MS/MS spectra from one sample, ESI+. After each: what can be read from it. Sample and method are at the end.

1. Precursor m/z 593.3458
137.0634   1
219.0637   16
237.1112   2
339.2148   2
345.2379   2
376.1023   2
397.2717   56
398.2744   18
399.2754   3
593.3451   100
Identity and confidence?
Likely formula C34H50O7 ([M+Na]+, ion C34H50NaO7+). RT 440 s.
Assigned peaks: 219.0637 C10H12NaO4+; 397.2717 C24H38NaO3+; 593.3451 C34H50NaO7+ precursor

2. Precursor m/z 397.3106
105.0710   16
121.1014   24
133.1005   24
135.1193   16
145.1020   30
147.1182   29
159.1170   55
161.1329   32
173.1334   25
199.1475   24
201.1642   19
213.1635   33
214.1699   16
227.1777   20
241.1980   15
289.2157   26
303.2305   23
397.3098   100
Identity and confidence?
The ion is C27H41O2+. Likely class: Steroids and steroid derivatives. RT 375 s.
Structure candidates, most likely first: 0.22 3beta,7alpha-Dihydroxy-5-cholestenoate, CC(CCCC(C)C1CCC2C3C(O)C=C4CC(O)CCC4(C)C3CCC12C)C(=O)O as [M+H-2H2O]+; 0.04 CC(CCCC(C)C1CCC2C3C=CC4=CC(O)CCC4(C)C3CCC12C)C(=O)O as [M+H-H2O]+; 0.04 3beta,4beta-dihydroxycholest-5-en-26-oate, CC(CCCC(C)C1CCC2C3CC=C4C(O)C(O)CCC4(C)C3CCC12C)C(=O)O as [M+H-2H2O]+; 0.70 other
Assigned peaks: 105.0710 C8H9+; 121.1014 C9H13+; 133.1005 C10H13+; 145.1020 C11H13+; 159.1170 C12H15+; 161.1329 C12H17+; 173.1334 C13H17+; 199.1475 C15H19+; 201.1642 C15H21+; 213.1635 C16H21+; 289.2157 C19H29O2+; 397.3098 C27H41O2+ precursor

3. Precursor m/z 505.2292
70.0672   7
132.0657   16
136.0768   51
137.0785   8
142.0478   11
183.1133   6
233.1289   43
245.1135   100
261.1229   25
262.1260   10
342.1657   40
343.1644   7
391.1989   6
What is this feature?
Likely formula C24H32N4O8 ([M+H]+, ion C24H33N4O8+). Likely class: Carboxylic acids and derivatives. RT 49 s.
Structure candidates for C24H32N4O8 [M+H]+, most likely first: 0.17 NC(Cc1ccc(O)cc1)C(=O)N1CCCC1C(=O)N1CC(O)CC1C(=O)N1CC(O)CC1C(=O)O (in silico); 0.83 other
Assigned peaks: 132.0657 C5H10NO3+; 136.0768 C8H10NO+; 142.0478 C4H6N4O2+•; 183.1133 C9H15N2O2+; 233.1289 C13H17N2O2+; 245.1135 C10H17N2O5+; 261.1229 C14H17N2O3+; 342.1657 C15H24N3O6+; 391.1989 C19H27N4O5+

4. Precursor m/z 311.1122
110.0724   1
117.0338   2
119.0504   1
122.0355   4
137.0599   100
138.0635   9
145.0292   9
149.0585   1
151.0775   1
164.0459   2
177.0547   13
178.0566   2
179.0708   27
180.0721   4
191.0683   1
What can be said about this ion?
The ion is C15H19O7+. Possibly formed in the source. RT 187 s.
Assigned peaks: 137.0599 C8H9O2+; 145.0292 C9H5O2+; 177.0547 C10H9O3+; 179.0708 C10H11O3+

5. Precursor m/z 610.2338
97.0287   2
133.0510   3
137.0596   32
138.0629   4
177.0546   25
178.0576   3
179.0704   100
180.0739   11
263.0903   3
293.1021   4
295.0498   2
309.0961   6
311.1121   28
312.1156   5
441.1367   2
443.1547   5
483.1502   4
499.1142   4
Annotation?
Likely formula C25H36O16 ([M+NH4]+, ion C25H40NO16+). RT 188 s.
Assigned peaks: 137.0596 C8H9O2+; 177.0546 C10H9O3+; 179.0704 C10H11O3+; 293.1021 C15H17O6+; 311.1121 C15H19O7+; 443.1547 C20H27O11+

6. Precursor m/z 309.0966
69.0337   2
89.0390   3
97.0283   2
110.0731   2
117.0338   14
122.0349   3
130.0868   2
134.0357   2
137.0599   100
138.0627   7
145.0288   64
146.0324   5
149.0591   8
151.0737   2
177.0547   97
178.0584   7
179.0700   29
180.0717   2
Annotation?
The ion is C15H17O7+. RT 192 s.
Assigned peaks: 117.0338 C8H5O+; 137.0599 C8H9O2+; 145.0288 C9H5O2+; 149.0591 C9H9O2+; 177.0547 C10H9O3+; 179.0700 C10H11O3+

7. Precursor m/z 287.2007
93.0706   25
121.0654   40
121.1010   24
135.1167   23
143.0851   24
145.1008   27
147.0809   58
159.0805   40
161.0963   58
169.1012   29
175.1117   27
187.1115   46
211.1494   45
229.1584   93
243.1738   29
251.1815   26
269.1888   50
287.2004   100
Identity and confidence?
The ion is C19H27O2+. RT 265 s.
Assigned peaks: 93.0706 C7H9+; 121.0654 C8H9O+; 121.1010 C9H13+; 135.1167 C10H15+; 143.0851 C11H11+; 145.1008 C11H13+; 147.0809 C10H11O+; 159.0805 C11H11O+; 161.0963 C11H13O+; 169.1012 C13H13+; 175.1117 C12H15O+; 187.1115 C13H15O+; 229.1584 C16H21O+ (loss of C3H6O); 243.1738 C17H23O+ (loss of C2H4O); 287.2004 C19H27O2+ precursor

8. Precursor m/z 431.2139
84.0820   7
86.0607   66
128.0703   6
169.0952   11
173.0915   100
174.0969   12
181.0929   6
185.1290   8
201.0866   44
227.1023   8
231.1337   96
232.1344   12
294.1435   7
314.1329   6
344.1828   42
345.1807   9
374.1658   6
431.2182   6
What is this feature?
Likely formula C18H30N4O8 ([M+H]+, ion C18H31N4O8+). RT 39 s.
Structure candidates for C18H30N4O8 [M+H]+, most likely first: 0.20 CC(C)C(NC(=O)C1CC(O)CN1C(=O)C1CC(O)CN1C(=O)C(N)CO)C(=O)O (in silico); 0.80 other
Assigned peaks: 86.0607 C4H8NO+; 128.0703 C6H10NO2+; 173.0915 C7H13N2O3+; 181.0929 C4H13N4O4+; 185.1290 C9H17N2O2+; 201.0866 C8H13N2O4+; 227.1023 C10H15N2O4+; 231.1337 C10H19N2O4+; 344.1828 C15H26N3O6+ (loss of C3H5NO2); 431.2182 C18H31N4O8+ precursor

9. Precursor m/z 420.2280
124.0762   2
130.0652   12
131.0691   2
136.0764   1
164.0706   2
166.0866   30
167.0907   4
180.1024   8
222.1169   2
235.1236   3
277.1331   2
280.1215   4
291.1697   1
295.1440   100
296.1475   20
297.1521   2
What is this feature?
Tentative composition C25H30N3O3+. RT 314 s.
Assigned peaks: 130.0652 C9H8N+; 166.0866 C9H12NO2+; 180.1024 C10H14NO2+; 295.1440 C18H19N2O2+

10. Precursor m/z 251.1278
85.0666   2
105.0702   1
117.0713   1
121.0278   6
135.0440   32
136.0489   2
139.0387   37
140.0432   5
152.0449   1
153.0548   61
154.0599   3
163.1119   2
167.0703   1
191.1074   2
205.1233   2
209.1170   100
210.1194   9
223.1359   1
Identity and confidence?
Likely formula C14H18O4 ([M+H]+, ion C14H19O4+). RT 337 s.
Assigned peaks: 121.0278 C7H5O2+; 135.0440 C8H7O2+; 139.0387 C7H7O3+; 153.0548 C8H9O3+ (loss of C6H10O); 209.1170 C12H17O3+ (loss of C2H2O)

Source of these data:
Species: Acinonyx jubatus
Instrument: maXis
Health: healthy
Method: C18 positive ESI maXis
Material: feces
Time: DAY 21
Study: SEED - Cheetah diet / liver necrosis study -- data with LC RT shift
